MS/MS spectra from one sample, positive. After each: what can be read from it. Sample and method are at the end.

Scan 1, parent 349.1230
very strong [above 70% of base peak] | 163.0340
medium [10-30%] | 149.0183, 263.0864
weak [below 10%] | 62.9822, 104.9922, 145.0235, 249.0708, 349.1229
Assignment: Not annotated. tR 236 s.

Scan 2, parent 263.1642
very strong [above 70% of base peak] | 245.1534 [C16H21O2+ (loss of H2O)]
strong [30-70%] | 217.1587 [C15H21O+ (loss of CH2O2)], 263.1637 [C16H23O3+ (precursor)]
medium [10-30%] | 81.0699 [C6H9+ (loss of C10H14O3)], 93.0700 [C7H9+ (loss of C9H14O3)], 95.0854 [C7H11+ (loss of C9H12O3)], 107.0853 [C8H11+ (loss of C8H12O3)], 119.0854 [C9H11+ (loss of C7H12O3)], 121.1010 [C9H13+ (loss of C7H10O3)], 133.1011 [C10H13+ (loss of C6H10O3)], 147.1165 [C11H15+ (loss of C5H8O3)], 161.1323 [C12H17+ (loss of C4H6O3)], 171.1169 [C13H15+ (loss of C3H8O3)], 189.1272 [C13H17O+ (loss of C3H6O2)], 189.1638 [C14H21+ (loss of C2H2O3)], 199.1480 [C15H19+ (loss of CH2O2 + H2O)], 203.1072 [C13H15O2+ (loss of C3H8O)]
weak [below 10%] | 105.0700 [C8H9+ (loss of C8H14O3)]
Assignment: Ion formula C16H23O3+; adduct and structure open. Confidence 1.00. tR 238 s.

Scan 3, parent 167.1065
very strong [above 70% of base peak] | 93.0698 [C7H9+ (loss of C3H6O2)], 121.1010 [C9H13+ (loss of CH2O2)], 131.0854 [C10H11+ (loss of 2 H2O)], 149.0960 [C10H13O+ (loss of H2O)], 167.1064 [C10H15O2+ (precursor)]
strong [30-70%] | 55.0547 [C4H7+ (loss of C6H8O2)], 79.0543 [C6H7+ (loss of C4H8O2)], 81.0699 [C6H9+ (loss of C4H6O2)], 84.9597, 97.0283 [C5H5O2+ (loss of C5H10)], 111.0439 [C6H7O2+ (loss of C4H8)], 121.0647 [C8H9O+ (loss of C2H6O)]
medium [10-30%] | 57.0703 [C4H9+ (loss of C6H6O2)], 69.0337 [C4H5O+ (loss of C6H10O)], 91.0541 [C7H7+ (loss of C3H8O2)], 97.0647 [C6H9O+ (loss of C4H6O)], 102.9701, 107.0854 [C8H11+ (loss of C2H4O2)]
Assignment: Ion formula C10H15O2+; adduct and structure open. Confidence 0.99. tR 263 s.

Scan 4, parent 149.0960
very strong [above 70% of base peak] | 93.0698 [C7H9+ (loss of C3H4O)], 131.0853 [C10H11+ (loss of H2O)], 149.0959 [C10H13O+ (precursor)]
strong [30-70%] | 91.0541 [C7H7+ (loss of C3H6O)], 121.0646 [C8H9O+ (loss of C2H4)], 121.1010 [C9H13+ (loss of CO)]
medium [10-30%] | 67.0545 [C5H7+ (loss of C5H6O)], 69.0337 [C4H5O+ (loss of C6H8)], 79.0543 [C6H7+ (loss of C4H6O)], 105.0334 [C7H5O+ (loss of C3H8)], 105.0697 [C8H9+ (loss of C2H4O)], 107.0854 [C8H11+ (loss of C2H2O)]
weak [below 10%] | 55.0546 [C4H7+ (loss of C6H6O)], 81.0699 [C6H9+ (loss of C4H4O)], 95.0491 [C6H7O+ (loss of C4H6)], 107.0490 [C7H7O+ (loss of C3H6)], 116.0618, 129.0697
Assignment: Ion formula C10H13O+; adduct and structure open. Confidence 1.00. tR 264 s.

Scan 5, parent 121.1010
very strong [above 70% of base peak] | 93.0698 [C7H9+ (loss of C2H4)]
strong [30-70%] | 121.1011 [C9H13+ (precursor)]
medium [10-30%] | 79.0543 [C6H7+ (loss of C3H6)], 91.0542 [C7H7+ (loss of C2H6)], 105.0697 [C8H9+ (loss of CH4)]
weak [below 10%] | 55.0547 [C4H7+ (loss of C5H6)], 95.0491, 103.0540, 105.0447, 106.0777, 119.0855
Assignment: Ion formula C9H13+; adduct and structure open. Confidence 1.00. tR 264 s.

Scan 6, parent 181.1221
very strong [above 70% of base peak] | 181.1221 [C11H17O2+ (precursor)]
medium [10-30%] | 107.0854 [C8H11+ (loss of C3H6O2)], 135.1167 [C10H15+ (loss of CH2O2)], 163.1116 [C11H15O+ (loss of H2O)]
weak [below 10%] | 81.0700 [C6H9+ (loss of C5H8O2)], 93.0698 [C7H9+ (loss of C4H8O2)], 95.0855 [C7H11+ (loss of C4H6O2)], 116.9717, 119.0853 [C9H11+ (loss of C2H6O2)], 121.0645 [C8H9O+ (loss of C3H8O)], 121.1011 [C9H13+ (loss of C2H4O2)], 123.0804 [C8H11O+ (loss of C3H6O)], 125.0598 [C7H9O2+ (loss of C4H8)], 137.1322 [C10H17+ (loss of CO2)], 139.0753 [C8H11O2+ (loss of C3H6)], 140.0684, 145.1011 [C11H13+ (loss of 2 H2O)], 153.1280 [C10H17O+ (loss of CO)]
Assignment: Level 2: Dihydroactinidiolide | C11H16O2 | [M+H]+ | CC1(C)CCCC2(C)OC(=O)C=C12. Compound class: Benzofurans. tR 266 s.

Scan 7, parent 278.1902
very strong [above 70% of base peak] | 278.1901 [C20H24N+ (precursor)]
strong [30-70%] | 91.0542 [C7H7+ benzyl/tropylium], 105.0698 [C8H9+ (loss of C12H15N)], 233.1323 [C18H17+ (loss of C2H7N)]
medium [10-30%] | 117.0698 [C9H9+ (loss of C11H15N)], 191.0853 [C15H11+ (loss of C5H13N)]
weak [below 10%] | 58.0656 [C3H8N+ dimethyliminium], 84.0808 [C5H10N+ (loss of C15H14)], 129.0698 [C10H9+ (loss of C10H15N)], 141.0698 [C11H9+ (loss of C9H15N)], 155.0854 [C12H11+ (loss of C8H13N)], 178.0773, 179.0853 [C14H11+ (loss of C6H13N)], 193.1009 [C15H13+ (loss of C5H11N)], 204.0931, 205.1010 [C16H13+ from *C=C1c2ccccc2CCc2ccccc21], 207.1162 [C16H15+ from *C=C1c2ccccc2CCc2ccccc21], 218.1089 [C17H14+•]
Assignment: Putatively Amitriptyline (C20H23N, [M+H]+): CN(C)CCC=C1c2ccccc2CCc2ccccc21. (Dibenzocycloheptenes). tR 267 s.

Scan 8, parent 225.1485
very strong [above 70% of base peak] | 111.0803 [C7H11O+ (loss of C6H10O2)]
strong [30-70%] | 83.0856 [C6H11+ (loss of C7H10O3)], 99.0439 [C5H7O2+ (loss of C8H14O)], 147.1166 [C11H15+ (loss of C2H6O3)], 161.1323 [C12H17+ (loss of CH2O2 + H2O)], 207.1377 [C13H19O2+ (loss of H2O)]
medium [10-30%] | 55.0547 [C4H7+ (loss of C9H14O3)], 69.0701 [C5H9+ (loss of C8H12O3)], 95.0854 [C7H11+ (loss of C6H10O3)], 107.0854 [C8H11+ (loss of C5H10O3)], 119.0854 [C9H11+ (loss of C4H10O3)], 121.1011 [C9H13+ (loss of C4H8O3)], 133.1010 [C10H13+ (loss of C3H8O3)], 135.1166 [C10H15+ (loss of C3H6O3)], 163.1115 [C11H15O+ (loss of C2H6O2)], 179.1427 [C12H19O+ (loss of CH2O2)], 189.1271 [C13H17O+ (loss of 2 H2O)], 225.1483 [C13H21O3+ (precursor)]
Assignment: Ion formula C13H21O3+; adduct and structure open. Confidence 1.00. tR 271 s.

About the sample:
Source given for the study: environmental samples
MS platform: Q Exactive
This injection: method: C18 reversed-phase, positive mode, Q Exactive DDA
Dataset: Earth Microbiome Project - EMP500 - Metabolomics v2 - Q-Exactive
